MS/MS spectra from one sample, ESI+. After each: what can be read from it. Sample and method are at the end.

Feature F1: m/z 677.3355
55.0548/35  70.0656/125(C4H8N+)  72.0812/510(C4H10N+)  74.0604/147(C3H8NO+)  84.0447/49(C4H6NO+)  85.0288/22  86.0605/23  86.0967/202(C5H12N+)  101.0711/102(C4H9N2O+)  120.0805/23  127.0868/58(C6H11N2O+)  129.0660/31  130.0505/29  142.1227/32  143.0824/29  143.1181/38  148.0607/137(C5H10NO4+)  155.0818/33  169.1334/33  171.0765/74(C7H11N2O3+)  173.0558/22  187.1086/173(C8H15N2O3+)  187.1443/999(C9H19N2O2+)  189.0872/71(C7H13N2O4+)  197.1286/40(C10H17N2O2+)  199.0716/25  215.1036/51  215.1394/329(C10H19N2O3+)  217.0823/214(C8H13N2O5+)  241.1925/30  247.1285/145(C10H19N2O5+)  298.1424/23  316.1508/80(C13H22N3O6+)  316.1879/46(C14H26N3O5+)  413.2038/34  431.2140/60
ID: Likely formula C28H48N6O13 ([M+H]+, ion C28H49N6O13+). Likely class: Carboxylic acids and derivatives. Estimated probability 0.98. Eluted at 3.1 min.

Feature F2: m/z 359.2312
56.0501/21  70.0655/210(C4H8N+)  72.0811/44(C4H10N+)  75.0556/26  86.0966/999(C5H12N+)  87.0556/20  115.0503/30  132.1021/296(C6H14NO2+)  134.0448/36  143.1181/384(C7H15N2O+)  171.1131/234(C8H15N2O2+)  189.1237/352(C8H17N2O3+)  197.1292/20  198.1320/21  228.1348/132(C10H18N3O3+)  246.1453/138(C10H20N3O4+)  313.2230/21  359.2306/37(precursor)
ID: Likely formula C16H30N4O5 ([M+H]+, ion C16H31N4O5+). Likely class: Polypeptides. Estimated probability 0.97. Eluted at 3.2 min.

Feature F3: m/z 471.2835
70.0655/999(C4H8N+)  72.0811/60(C4H10N+)  84.0444/32  84.0810/38  86.0602/60(C4H8NO+)  86.0966/514(C5H12N+)  101.0711/23  110.0713/34  129.1020/41(C6H13N2O+)  148.0606/83(C5H10NO4+)  183.1494/841(C10H19N2O+)  189.0872/93(C7H13N2O4+)  190.0905/43  199.1806/69(C11H23N2O+)  211.1443/448(C11H19N2O2+)  245.1131/79(C10H17N2O5+)  261.1447/246(C11H21N2O5+)  324.2282/62(C17H30N3O3+)  471.2813/75(precursor)
ID: Likely formula C22H38N4O7 ([M+H]+, ion C22H39N4O7+). Estimated probability 0.95. Eluted at 3.3 min.

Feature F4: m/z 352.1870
56.0501/21  60.0449/68(C2H6NO+)  70.0655/325(C4H8N+)  72.0811/317(C4H10N+)  84.0444/23  84.0810/92(C5H10N+)  86.0966/298(C5H12N+)  87.0555/84(C3H7N2O+)  110.0717/49(C5H8N3+)  114.0913/99(C6H12NO+)  116.0711/47(C5H10NO2+)  120.0808/208(C8H10N+)  129.1024/76(C6H13N2O+)  132.1020/67(C6H14NO2+)  136.0759/582(C8H10NO+)  159.1130/999(C7H15N2O2+)  166.0864/184(C9H12NO2+)  187.1080/256(C8H15N2O3+)  193.0974/650(C10H13N2O2+)  221.0922/76(C11H13N2O3+)  253.1187/29
ID: Likely formula C17H25N3O5 ([M+H]+, ion C17H26N3O5+). Estimated probability 0.99. Eluted at 3.3 min.
Possible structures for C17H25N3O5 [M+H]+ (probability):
- 12% Gly-Tyr-Ile, CCC(C)C(NC(=O)C(Cc1ccc(O)cc1)NC(=O)CN)C(=O)O
- 10% Gly-Tyr-Leu, CC(C)CC(NC(=O)C(Cc1ccc(O)cc1)NC(=O)CN)C(=O)O
- 78% something else

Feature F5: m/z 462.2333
70.0655/812(C4H8N+)  72.0812/35  84.0446/31  86.0967/96(C5H12N+)  101.0712/38  110.0715/52(C5H8N3+)  120.0810/561(C8H10N+)  129.1024/36  155.0814/32  183.1496/26  187.1080/999(C8H15N2O3+)  244.1297/116(C10H18N3O4+)  334.1758/43(C17H24N3O4+)
ID: Likely formula C22H31N5O6 ([M+H]+, ion C22H32N5O6+). Likely class: Polypeptides. Estimated probability 0.96. Eluted at 3.3 min.
Possible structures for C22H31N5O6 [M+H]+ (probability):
- 14% CC(NC(=O)C1CCCN1C(=O)CNC(=O)C(C)NC(=O)C(N)Cc1ccccc1)C(=O)O (in silico)
- 7% CC(N)C(=O)NC(Cc1ccccc1)C(=O)NCC(=O)N1CCCC1C(=O)NC(C)C(=O)O (in silico)
- 79% something else

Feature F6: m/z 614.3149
70.0655/999(C4H8N+)  72.0812/77(C4H10N+)  84.0447/28  84.0811/37  86.0602/38  86.0967/223(C5H12N+)  102.0553/28  115.0863/23  120.0809/21  127.0868/142(C6H11N2O+)  129.1023/111(C6H13N2O+)  147.0764/21  148.0603/45(C5H10NO4+)  155.0815/185(C7H11N2O2+)  186.1241/42(C8H16N3O2+)  189.1231/41(C8H17N2O3+)  198.1238/65(C9H16N3O2+)  201.1240/93(C9H17N2O3+)  229.1185/32  244.1296/24  270.1088/578(C11H16N3O5+)  329.1833/20  355.1980/87  383.1931/66  458.2252/207(C19H32N5O8+)
ID: Likely formula C26H43N7O10 ([M+H]+, ion C26H44N7O10+). Likely class: Polypeptides. Estimated probability 0.95. Eluted at 3.5 min.

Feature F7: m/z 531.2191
70.0655/999(C4H8N+)  72.0812/44(C4H10N+)  86.0966/88(C5H12N+)  87.0555/35  125.0711/175(C6H9N2O+)  127.0867/37  130.0653/136(C9H8N+)  132.0810/105(C9H10N+)  144.0810/112(C10H10N+)  147.0765/73(C5H11N2O3+)  152.0822/30  155.0818/39  159.0919/689(C10H11N2+)  167.0810/40(C8H11N2O2+)  170.0602/83(C11H8NO+)  184.1083/169(C8H14N3O2+)  185.0923/29  188.0710/35  194.0933/33  195.0766/153(C9H11N2O3+)  196.0606/31  212.1032/99(C9H14N3O3+)  234.0880/42(C11H12N3O3+)  244.1293/187(C10H18N3O4+)  252.0977/36  256.1450/96(C15H18N3O+)  266.1290/40  284.1398/86(C16H18N3O2+)  294.1239/226(C17H16N3O2+)  303.0979/356(C15H15N2O5+)  320.1246/110(C15H18N3O5+)  322.1179/40  339.1450/49  381.1558/67  398.1823/93  417.1787/57
ID: Likely formula C24H30N6O8 ([M+H]+, ion C24H31N6O8+). Likely class: Polypeptides. Estimated probability 1.00. Eluted at 3.6 min.
Possible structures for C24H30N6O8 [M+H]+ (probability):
- 22% NC(=O)CC(N)C(=O)N1CCCC1C(=O)NC(Cc1c[nH]c2ccccc12)C(=O)NC(CC(=O)O)C(=O)O (in silico)
- 78% something else

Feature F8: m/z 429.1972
70.0292/50(C3H4NO+)  70.0655/327(C4H8N+)  72.0812/366(C4H10N+)  84.0446/220(C4H6NO+)  84.0811/47(C5H10N+)  86.0966/912(C5H12N+)  88.0395/649(C3H6NO2+)  90.0551/342(C3H8NO2+)  99.0554/33  102.0550/59(C4H8NO2+)  113.0709/36  116.0706/29  118.0862/33  120.0810/32  124.0394/179(C6H6NO2+)  129.0659/100(C5H9N2O2+)  129.1023/39  130.0500/28  132.1020/56(C6H14NO2+)  141.0661/151(C6H9N2O2+)  143.1181/22  145.0609/105(C5H9N2O3+)  159.0767/156(C6H11N2O3+)  167.0820/33  169.0612/50(C7H9N2O3+)  170.0451/270(C7H8NO4+)  173.1289/31  185.0922/50(C8H13N2O3+)  187.0715/313(C7H11N2O4+)  197.1287/999(C10H17N2O2+)  205.0822/861(C7H13N2O5+)  225.1237/423(C11H17N2O3+)  229.1186/22  294.1455/33  312.1564/23  340.1508/214(C15H22N3O6+)
ID: Likely formula C18H28N4O8 ([M+H]+, ion C18H29N4O8+). Likely class: Polypeptides. Estimated probability 0.98. Eluted at 4.0 min.

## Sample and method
Acquired on: Q Exactive
Preparation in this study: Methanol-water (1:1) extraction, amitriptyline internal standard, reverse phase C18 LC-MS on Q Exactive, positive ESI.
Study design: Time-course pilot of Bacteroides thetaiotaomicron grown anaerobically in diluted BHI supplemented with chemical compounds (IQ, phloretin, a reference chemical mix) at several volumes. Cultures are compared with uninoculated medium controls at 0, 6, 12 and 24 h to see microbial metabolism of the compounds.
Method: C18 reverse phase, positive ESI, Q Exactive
Extract: methanol-water (1:1)
Setting: anaerobic
Treatment: phloretin
Medium: diluted BHI
Time: 6 h
Run type: medium control
Data set: Bacteroides thetaiotaomicron
Keywords: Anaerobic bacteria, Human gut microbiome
